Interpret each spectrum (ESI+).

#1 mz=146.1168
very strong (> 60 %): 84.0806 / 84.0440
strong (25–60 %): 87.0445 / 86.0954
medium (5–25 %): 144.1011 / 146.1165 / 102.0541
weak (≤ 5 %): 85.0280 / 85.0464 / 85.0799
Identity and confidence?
Ion formula C7H16NO2+; adduct and structure open. Estimated probability 0.99. Observed at 0.2 min.
Peak formulas, by exact mass: 84.0440 C4H6NO+ (C3H10O lost) | 84.0806 C5H10N+ (C2H6O2 lost) | 86.0954 C5H12N+ (C2H4O2 lost) | 87.0445 C4H7O2+ (C3H9N lost) | 102.0541 C4H8NO2+ (C3H8 lost) | 146.1165 precursor

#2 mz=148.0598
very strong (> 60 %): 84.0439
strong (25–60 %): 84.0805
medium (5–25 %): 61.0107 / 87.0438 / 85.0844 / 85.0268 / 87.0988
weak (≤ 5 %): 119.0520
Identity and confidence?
C5H9NO4, seen as [M+H]+; assigned to glutamic acid, NC(CCC(=O)O)C(=O)O. Class: Carboxylic acids and derivatives. Estimated probability 0.96. Observed at 0.3 min.
Chance of each structure for C5H9NO4 [M+H]+: glutamic acid, NC(CCC(=O)O)C(=O)O: 0.96 | not listed: 0.04
Peak formulas, by exact mass: 84.0439 C4H6NO+ (CH2O2 + H2O lost) | 85.0268 C4H5O2+ (CH5NO2 lost) | 87.0438 C4H7O2+ (CH3NO2 lost)

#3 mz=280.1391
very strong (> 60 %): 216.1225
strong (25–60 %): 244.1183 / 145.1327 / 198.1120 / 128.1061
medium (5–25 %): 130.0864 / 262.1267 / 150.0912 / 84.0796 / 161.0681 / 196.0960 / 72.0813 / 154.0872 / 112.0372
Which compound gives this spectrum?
Likely formula C11H21NO7 ([M+H]+, ion C11H22NO7+). Class: Carboxylic acids and derivatives. Estimated probability 0.95. Observed at 0.3 min.
Chance of each structure for C11H21NO7 [M+H]+: CC(C)C(NCC(=O)C(O)C(O)C(O)CO)C(=O)O: 0.22 | N-(1-Deoxy-1-fructosyl)valine, CC(C)C(NCC1(O)OC(CO)C(O)C1O)C(=O)O: 0.20 | N-(1-deoxy-fructopyranos-1-yl)-valine betaine, CC(C)C(NCC1(O)OCC(O)C(O)C1O)C(=O)O: 0.19 | CC(C)C(NC(C=O)C(O)C(O)C(O)CO)C(=O)O: 0.08 | not listed: 0.31
Peak formulas, by exact mass: 72.0813 C4H10N+ | 84.0796 C5H10N+ (C6H12O7 lost) | 112.0372 C5H6NO2+ (C6H16O5 lost) | 128.1061 C7H14NO+ (C4H8O6 lost) | 130.0864 C6H12NO2+ (C5H10O5 lost) | 150.0912 C9H12NO+ (C2H10O6 lost) | 196.0960 C10H14NO3+ (CH8O4 lost) | 198.1120 C10H16NO3+ (CH6O4 lost) | 216.1225 C10H18NO4+ (CH2O2 + H2O lost) | 244.1183 C11H18NO5+ (2 H2O lost) | 262.1267 C11H20NO6+ (H2O lost)

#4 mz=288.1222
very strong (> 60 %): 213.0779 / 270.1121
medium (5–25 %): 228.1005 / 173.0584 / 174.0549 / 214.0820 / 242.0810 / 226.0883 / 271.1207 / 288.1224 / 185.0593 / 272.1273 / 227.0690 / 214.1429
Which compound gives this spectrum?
Level 3: related to the [M+H]+ ion of Oxymorphone, CN1CCC23c4c5ccc(O)c4OC2C(=O)CCC3(O)C1C5, with -CH2 (-14.0157 Da). So [M+H]+ of C16H17NO4. Probably one CH2 fewer (demethylated form or lower homolog); the site is not known. The formula is firmer than the structure. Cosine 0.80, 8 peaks. Observed at 0.5 min.
Peak formulas, by exact mass: 173.0584 C11H9O2+ (C5H9NO2 lost) | 174.0549 C10H8NO2+ (C6H10O2 lost) | 185.0593 C12H9O2+ (C4H9NO2 lost) | 227.0690 C14H11O3+ (C2H7NO lost) | 228.1005 C14H14NO2+ (C2H4O2 lost) | 270.1121 C16H16NO3+ (H2O lost) | 288.1224 precursor

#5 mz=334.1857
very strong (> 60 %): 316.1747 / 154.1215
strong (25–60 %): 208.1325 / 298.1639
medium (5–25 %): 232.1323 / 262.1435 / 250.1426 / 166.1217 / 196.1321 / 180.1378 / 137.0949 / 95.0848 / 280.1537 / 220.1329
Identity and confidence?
Likely formula C15H27NO7 ([M+H]+, ion C15H28NO7+). Estimated probability 0.98. Observed at 0.9 min.
Peak formulas, by exact mass: 95.0848 C7H11+ | 137.0949 C9H13O+ (C6H15NO6 lost) | 166.1217 C10H16NO+ (C5H12O6 lost) | 180.1378 C11H18NO+ (C4H10O6 lost) | 196.1321 C11H18NO2+ (C4H10O5 lost) | 208.1325 C12H18NO2+ (C3H10O5 lost) | 220.1329 C13H18NO2+ (C2H10O5 lost) | 232.1323 C14H18NO2+ (CH10O5 lost) | 250.1426 C14H20NO3+ (CH8O4 lost) | 262.1435 C15H20NO3+ (H8O4 lost) | 280.1537 C15H22NO4+ (3 H2O lost) | 298.1639 C15H24NO5+ (2 H2O lost) | 316.1747 C15H26NO6+ (H2O lost)

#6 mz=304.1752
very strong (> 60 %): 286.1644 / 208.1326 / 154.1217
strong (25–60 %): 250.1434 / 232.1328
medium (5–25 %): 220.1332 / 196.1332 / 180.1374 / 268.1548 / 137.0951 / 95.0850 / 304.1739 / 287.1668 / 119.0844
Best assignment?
Likely formula C14H25NO6 ([M+H]+, ion C14H26NO6+). Estimated probability 0.98. Observed at 0.9 min.
Chance of each structure for C14H25NO6 [M+H]+: CC(C)CC1CC(=O)N(CC2(O)OCC(O)C(O)C2O)C1: 0.11 | O=C1CC2(CCCCC2)CN1C(O)C(O)C(O)C(O)CO (in silico): 0.03 | not listed: 0.86
Peak formulas, by exact mass: 95.0850 C7H11+ | 119.0844 C9H11+ (C5H15NO6 lost) | 137.0951 C9H13O+ (C5H13NO5 lost) | 180.1374 C11H18NO+ (C3H8O5 lost) | 196.1332 C11H18NO2+ (C3H8O4 lost) | 208.1326 C12H18NO2+ (C2H8O4 lost) | 220.1332 C13H18NO2+ (CH8O4 lost) | 232.1328 C14H18NO2+ (H8O4 lost) | 250.1434 C14H20NO3+ (3 H2O lost) | 268.1548 C14H22NO4+ (2 H2O lost) | 286.1644 C14H24NO5+ (H2O lost) | 304.1739 precursor

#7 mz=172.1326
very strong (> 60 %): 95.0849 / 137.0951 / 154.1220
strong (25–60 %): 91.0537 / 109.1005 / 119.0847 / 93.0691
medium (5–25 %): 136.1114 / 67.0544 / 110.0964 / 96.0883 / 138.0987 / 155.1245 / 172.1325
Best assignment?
Neutral formula C9H17NO2 ([M+H]+); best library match gabapentin, SMILES NCC1(CC(=O)O)CCCCC1. Compound class: Organic acids and derivatives > Carboxylic acids and derivatives. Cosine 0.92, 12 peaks. Observed at 1.0 min.
Peak formulas, by exact mass: 91.0537 C7H7+ (C2H11NO2 lost) | 93.0691 C7H9+ (C2H9NO2 lost) | 95.0849 C7H11+ (C2H7NO2 lost) | 109.1005 C8H13+ (CH5NO2 lost) | 110.0964 C7H12N+ (C2H6O2 lost) | 119.0847 C9H11+ (2 H2O + NH3 lost) | 136.1114 C9H14N+ (2 H2O lost) | 137.0951 C9H13O+ (H2O + NH3 lost) | 172.1325 precursor

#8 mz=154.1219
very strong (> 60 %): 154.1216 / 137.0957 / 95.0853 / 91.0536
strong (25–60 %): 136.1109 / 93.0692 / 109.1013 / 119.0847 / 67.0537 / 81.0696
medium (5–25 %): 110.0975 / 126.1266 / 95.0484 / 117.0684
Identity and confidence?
Ion formula C9H16NO+; adduct and structure open. Estimated probability 1.00. Possibly an in-source product of scan 6. Observed at 1.0 min.
Peak formulas, by exact mass: 67.0537 C5H7+ (C4H9NO lost) | 81.0696 C6H9+ (C3H7NO lost) | 91.0536 C7H7+ (C2H9NO lost) | 93.0692 C7H9+ (C2H7NO lost) | 95.0484 C6H7O+ (C3H9N lost) | 95.0853 C7H11+ (C2H5NO lost) | 109.1013 C8H13+ (CH3NO lost) | 110.0975 C7H12N+ (C2H4O lost) | 119.0847 C9H11+ (H2O + NH3 lost) | 126.1266 C8H16N+ (CO lost) | 136.1109 C9H14N+ (H2O lost) | 137.0957 C9H13O+ (NH3 lost)

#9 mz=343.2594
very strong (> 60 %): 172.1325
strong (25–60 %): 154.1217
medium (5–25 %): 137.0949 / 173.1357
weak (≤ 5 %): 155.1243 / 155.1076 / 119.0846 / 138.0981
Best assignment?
Ion formula C18H35N2O4+; adduct and structure open. Class: Carboxylic acids and derivatives. Estimated probability 1.00. Observed at 1.0 min.
Peak formulas, by exact mass: 137.0949 C9H13O+ | 172.1325 C9H18NO2+ (C9H17NO2 lost)

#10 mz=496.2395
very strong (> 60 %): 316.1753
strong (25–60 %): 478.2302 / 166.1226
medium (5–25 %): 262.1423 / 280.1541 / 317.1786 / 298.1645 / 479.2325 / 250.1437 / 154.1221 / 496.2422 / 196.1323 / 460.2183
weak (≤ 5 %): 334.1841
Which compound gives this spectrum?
Likely formula C21H37NO12 ([M+H]+, ion C21H38NO12+). Class: Organooxygen compounds. Estimated probability 0.99. Observed at 1.1 min.
Peak formulas, by exact mass: 166.1226 C10H16NO+ | 196.1323 C11H18NO2+ | 250.1437 C14H20NO3+ | 262.1423 C15H20NO3+ | 298.1645 C15H24NO5+ (C6H14O7 lost) | 316.1753 C15H26NO6+ (C6H12O6 lost) | 334.1841 C15H28NO7+ (C6H10O5 lost) | 460.2183 C21H34NO10+ (2 H2O lost) | 478.2302 C21H36NO11+ (H2O lost) | 496.2422 precursor

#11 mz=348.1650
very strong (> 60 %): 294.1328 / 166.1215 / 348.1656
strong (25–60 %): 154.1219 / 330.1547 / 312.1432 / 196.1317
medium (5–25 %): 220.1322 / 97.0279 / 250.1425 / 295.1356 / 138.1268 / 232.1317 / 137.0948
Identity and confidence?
Ion formula C15H26NO8+; adduct and structure open. Estimated probability 0.98. Observed at 1.1 min.
Peak formulas, by exact mass: 97.0279 C5H5O2+ | 137.0948 C9H13O+ | 138.1268 C9H16N+ | 166.1215 C10H16NO+ (C5H10O7 lost) | 196.1317 C11H18NO2+ (C4H8O6 lost) | 220.1322 C13H18NO2+ (C2H8O6 lost) | 232.1317 C14H18NO2+ (CH8O6 lost) | 250.1425 C14H20NO3+ (CH6O5 lost) | 294.1328 C15H20NO5+ (3 H2O lost) | 312.1432 C15H22NO6+ (2 H2O lost) | 330.1547 C15H24NO7+ (H2O lost) | 348.1656 precursor

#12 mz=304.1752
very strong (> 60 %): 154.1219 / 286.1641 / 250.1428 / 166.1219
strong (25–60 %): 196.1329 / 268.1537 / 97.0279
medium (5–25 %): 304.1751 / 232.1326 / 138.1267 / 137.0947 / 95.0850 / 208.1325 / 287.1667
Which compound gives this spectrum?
Likely formula C14H25NO6 ([M+H]+, ion C14H26NO6+). Estimated probability 0.98. Observed at 1.4 min.
Chance of each structure for C14H25NO6 [M+H]+: O=C(O)CC1(CNCC2(O)OCC(O)C2O)CCCCC1 (in silico): 0.14 | CC(C)CC1CC(=O)N(CC2(O)OCC(O)C(O)C2O)C1: 0.03 | not listed: 0.83
Peak formulas, by exact mass: 95.0850 C7H11+ | 97.0279 C5H5O2+ | 137.0947 C9H13O+ (C5H13NO5 lost) | 138.1267 C9H16N+ (C5H10O6 lost) | 166.1219 C10H16NO+ (C4H10O5 lost) | 196.1329 C11H18NO2+ (C3H8O4 lost) | 208.1325 C12H18NO2+ (C2H8O4 lost) | 232.1326 C14H18NO2+ (H8O4 lost) | 250.1428 C14H20NO3+ (3 H2O lost) | 268.1537 C14H22NO4+ (2 H2O lost) | 286.1641 C14H24NO5+ (H2O lost) | 304.1751 precursor

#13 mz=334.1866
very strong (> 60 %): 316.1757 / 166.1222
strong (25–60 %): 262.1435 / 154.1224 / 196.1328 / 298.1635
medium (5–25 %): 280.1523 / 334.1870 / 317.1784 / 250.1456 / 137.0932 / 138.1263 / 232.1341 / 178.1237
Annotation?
Likely formula C15H27NO7 ([M+H]+, ion C15H28NO7+). Estimated probability 0.90. Observed at 1.7 min.
Peak formulas, by exact mass: 138.1263 C9H16N+ (C6H12O7 lost) | 166.1222 C10H16NO+ (C5H12O6 lost) | 196.1328 C11H18NO2+ (C4H10O5 lost) | 232.1341 C14H18NO2+ (CH10O5 lost) | 262.1435 C15H20NO3+ (H8O4 lost) | 280.1523 C15H22NO4+ (3 H2O lost) | 298.1635 C15H24NO5+ (2 H2O lost) | 316.1757 C15H26NO6+ (H2O lost) | 334.1870 precursor

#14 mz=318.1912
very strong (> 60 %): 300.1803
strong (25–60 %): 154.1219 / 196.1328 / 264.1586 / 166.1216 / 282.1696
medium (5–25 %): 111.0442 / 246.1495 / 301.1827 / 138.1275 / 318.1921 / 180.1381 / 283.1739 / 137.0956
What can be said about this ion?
Likely formula C15H27NO6 ([M+H]+, ion C15H28NO6+). Estimated probability 0.95. Observed at 2.3 min.
Peak formulas, by exact mass: 111.0442 C6H7O2+ | 137.0956 C9H13O+ (C6H15NO5 lost) | 138.1275 C9H16N+ (C6H12O6 lost) | 166.1216 C10H16NO+ (C5H12O5 lost) | 180.1381 C11H18NO+ (C4H10O5 lost) | 196.1328 C11H18NO2+ (C4H10O4 lost) | 246.1495 C15H20NO2+ (H8O4 lost) | 264.1586 C15H22NO3+ (3 H2O lost) | 282.1696 C15H24NO4+ (2 H2O lost) | 300.1803 C15H26NO5+ (H2O lost) | 318.1921 precursor

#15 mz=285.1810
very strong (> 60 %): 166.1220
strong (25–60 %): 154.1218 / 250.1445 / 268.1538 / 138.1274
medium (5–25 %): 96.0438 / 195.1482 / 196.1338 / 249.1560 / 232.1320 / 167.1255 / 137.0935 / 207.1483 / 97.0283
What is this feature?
Ion formula C14H25N2O4+; adduct and structure open. Estimated probability 0.95. Observed at 2.5 min.
Peak formulas, by exact mass: 96.0438 C5H6NO+ (C9H19NO3 lost) | 97.0283 C5H5O2+ (C9H20N2O2 lost) | 138.1274 C9H16N+ (C5H9NO4 lost) | 166.1220 C10H16NO+ (C4H9NO3 lost) | 195.1482 C11H19N2O+ (C3H6O3 lost) | 196.1338 C11H18NO2+ (C3H7NO2 lost) | 207.1483 C12H19N2O+ (C2H6O3 lost) | 232.1320 C14H18NO2+ (2 H2O + NH3 lost) | 250.1445 C14H20NO3+ (H2O + NH3 lost) | 268.1538 C14H22NO4+ (NH3 lost)

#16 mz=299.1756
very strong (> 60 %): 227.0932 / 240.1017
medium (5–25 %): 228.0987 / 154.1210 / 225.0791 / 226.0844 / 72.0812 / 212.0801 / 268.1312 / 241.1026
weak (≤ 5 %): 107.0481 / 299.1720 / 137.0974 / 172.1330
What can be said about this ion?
Ion formula C18H23N2O2+; adduct and structure open. Class: Benzazepines. Estimated probability 0.99. Observed at 2.7 min.
Peak formulas, by exact mass: 72.0812 C4H10N+ | 107.0481 C7H7O+ (C11H16N2O lost) | 226.0844 C14H12NO2+ (C4H11N lost) | 240.1017 C15H14NO2+ (C3H9N lost) | 268.1312 C17H18NO2+ (CH5N lost) | 299.1720 precursor

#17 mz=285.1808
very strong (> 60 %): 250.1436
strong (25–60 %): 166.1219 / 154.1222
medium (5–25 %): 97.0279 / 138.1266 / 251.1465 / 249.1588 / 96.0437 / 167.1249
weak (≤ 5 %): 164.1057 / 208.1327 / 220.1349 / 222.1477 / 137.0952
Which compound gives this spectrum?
Ion formula C14H25N2O4+; adduct and structure open. Estimated probability 0.95. Observed at 3.0 min.
Peak formulas, by exact mass: 96.0437 C5H6NO+ (C9H19NO3 lost) | 97.0279 C5H5O2+ (C9H20N2O2 lost) | 138.1266 C9H16N+ (C5H9NO4 lost) | 164.1057 C10H14NO+ (C4H11NO3 lost) | 166.1219 C10H16NO+ (C4H9NO3 lost) | 208.1327 C12H18NO2+ (C2H7NO2 lost) | 222.1477 C13H20NO2+ (CH5NO2 lost) | 249.1588 C14H21N2O2+ (2 H2O lost) | 250.1436 C14H20NO3+ (H2O + NH3 lost)

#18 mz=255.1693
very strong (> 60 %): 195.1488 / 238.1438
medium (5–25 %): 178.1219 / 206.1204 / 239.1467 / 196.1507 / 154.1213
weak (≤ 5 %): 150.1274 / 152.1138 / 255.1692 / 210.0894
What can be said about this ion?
Likely formula C13H22N2O3 ([M+H]+, ion C13H23N2O3+). Class: Carboxylic acids and derivatives. Estimated probability 0.81. Observed at 3.1 min.
Peak formulas, by exact mass: 150.1274 C10H16N+ (C3H7NO3 lost) | 178.1219 C11H16NO+ (C2H7NO2 lost) | 195.1488 C11H19N2O+ (C2H4O2 lost) | 238.1438 C13H20NO3+ (NH3 lost) | 255.1692 precursor

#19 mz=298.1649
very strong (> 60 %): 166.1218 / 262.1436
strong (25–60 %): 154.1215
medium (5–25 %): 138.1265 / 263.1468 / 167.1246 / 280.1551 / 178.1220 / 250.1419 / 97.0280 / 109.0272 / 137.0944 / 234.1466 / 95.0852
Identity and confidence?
Ion formula C15H24NO5+; adduct and structure open. Estimated probability 0.95. Observed at 3.1 min.
Peak formulas, by exact mass: 95.0852 C7H11+ | 97.0280 C5H5O2+ | 109.0272 C6H5O2+ (C9H19NO3 lost) | 137.0944 C9H13O+ (C6H11NO4 lost) | 138.1265 C9H16N+ (C6H8O5 lost) | 166.1218 C10H16NO+ (C5H8O4 lost) | 178.1220 C11H16NO+ (C4H8O4 lost) | 234.1466 C14H20NO2+ (CH2O2 + H2O lost) | 250.1419 C14H20NO3+ (CH4O2 lost) | 262.1436 C15H20NO3+ (2 H2O lost) | 280.1551 C15H22NO4+ (H2O lost)

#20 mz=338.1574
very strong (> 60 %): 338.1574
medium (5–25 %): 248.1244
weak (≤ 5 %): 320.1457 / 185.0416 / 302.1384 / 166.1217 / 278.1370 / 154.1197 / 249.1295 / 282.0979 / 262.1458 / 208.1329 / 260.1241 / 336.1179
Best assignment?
Likely formula C15H25NO6 ([M+Na]+, ion C15H25NNaO6+). Estimated probability 0.95. Observed at 3.1 min.
Peak formulas, by exact mass: 166.1217 C10H16NO+ (C5H9NaO5 lost) | 185.0416 C6H10NaO5+ (C9H15NO lost) | 208.1329 C12H18NO2+ (C3H7NaO4 lost) | 248.1244 C12H19NNaO3+ (C3H6O3 lost) | 260.1241 C13H19NNaO3+ (C2H6O3 lost) | 320.1457 C15H23NNaO5+ (H2O lost) | 338.1574 precursor

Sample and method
Species: Homo sapiens
MS platform: impact
Clinical group: Crohn's disease
Treatment: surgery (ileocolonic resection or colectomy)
Material: feces
Dataset: SEED Grants - IBD Fecal
Keywords: GNPS, IBD, Fecal, Metabolomics
